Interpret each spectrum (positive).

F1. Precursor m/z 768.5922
- top (>60%): 184.0740 [C5H15NO4P+]
- high (25-60%): 768.5904 [precursor]
- mid (5-25%): 125.0007 [C2H6O4P+]
- low (<5%): 125.0304 185.0762 469.7950 537.8521 552.1772 673.9965 721.8506 766.5656
Which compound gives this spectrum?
ether phosphatidylcholine; PC O-36:4; C44H82NO7P; [M+H]+. RT = 538 s

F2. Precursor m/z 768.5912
- top (>60%): 184.0739 [C5H15NO4P+]
- mid (5-25%): 125.0007 [C2H6O4P+] 185.0770 768.5907 [precursor]
- low (<5%): 80.9506 86.0970 166.0670 301.3679
Best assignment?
Lipid: PC O-36:4 (C44H82NO7P, [M+H]+). Sum composition; the individual chains are not resolved. RT = 540 s

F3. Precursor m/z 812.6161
- top (>60%): 184.0736 [C5H15NO4P+]
- mid (5-25%): 124.9970 810.6085 812.6162 [precursor]
- low (<5%): 86.0963 185.0813 [C9H13O4+] 808.5674
What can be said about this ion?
Lipid: PC 38:3 (C46H86NO8P, [M+H]+). RT = 537 s

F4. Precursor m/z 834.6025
- top (>60%): 184.0742
- mid (5-25%): 86.0975 [C5H12N+] 575.4999 834.6014 [precursor]
- low (<5%): 125.0012 134.1068 166.0598 185.0699 193.1042 251.1222 267.1116 314.1274 370.2170 528.8979 576.5203 794.1144
What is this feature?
Composition C46H86NNaO8P+; not identified further. Another ion of the same compound would help confirm this. RT = 539 s

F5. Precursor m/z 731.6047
- top (>60%): 184.0744 [C5H15NO4P+]
- mid (5-25%): 125.0021 130.1051 133.0394 [C7H5N2O+] 151.1500 198.0028 205.1076 225.0542 337.2814 386.9133 536.6465 631.7952 693.8740 729.6024 731.6036 [precursor]
- low (<5%): 164.0442 168.9766 193.0916 226.1227 [C15H16NO+] 310.0288 316.8409 325.7827 359.6886 395.1920 399.1996 619.6448 624.7126 665.5836
Annotation?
[M+H]+ of SM 36:1;O2, C41H83N2O6P (rule-based lipid annotation). Sum composition; the individual chains are not resolved. RT = 535 s

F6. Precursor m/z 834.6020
- top (>60%): 184.0734 [C5H15NO4P+]
- high (25-60%): 834.5972 [precursor]
- mid (5-25%): 86.0969 [C5H12N+] 185.0748
- low (<5%): 104.1071 124.9987 186.0751 311.1562 831.4913 832.5594
What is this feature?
Fragments are those of a phosphatidylcholine. Mass fits PC 40:6, C48H84NO8P, as [M+H]+. RT = 540 s

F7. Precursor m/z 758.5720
- top (>60%): 184.0735 [C5H15NO4P+]
- mid (5-25%): 758.5676 [precursor]
- low (<5%): 86.0979 125.0002 [C2H6O4P+] 756.5541
Identity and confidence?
PC 34:2, C42H80NO8P, [M+H]+; phosphatidylcholine by its class-specific fragments. RT = 531 s

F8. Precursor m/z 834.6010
- top (>60%): 184.0743 [C5H15NO4P+]
- high (25-60%): 834.5991 [precursor]
- mid (5-25%): 185.0743
- low (<5%): 124.9984 186.0790 524.3701
Best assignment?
phosphatidylcholine; PC 40:6; C48H84NO8P; [M+H]+. RT = 538 s

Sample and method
Species: Homo sapiens
Acquired on: maXis 4G
Preparation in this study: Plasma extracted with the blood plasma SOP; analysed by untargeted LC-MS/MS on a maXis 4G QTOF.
Clinical group: healthy
Material: blood plasma
Dataset: Nobel twin study blood plasma
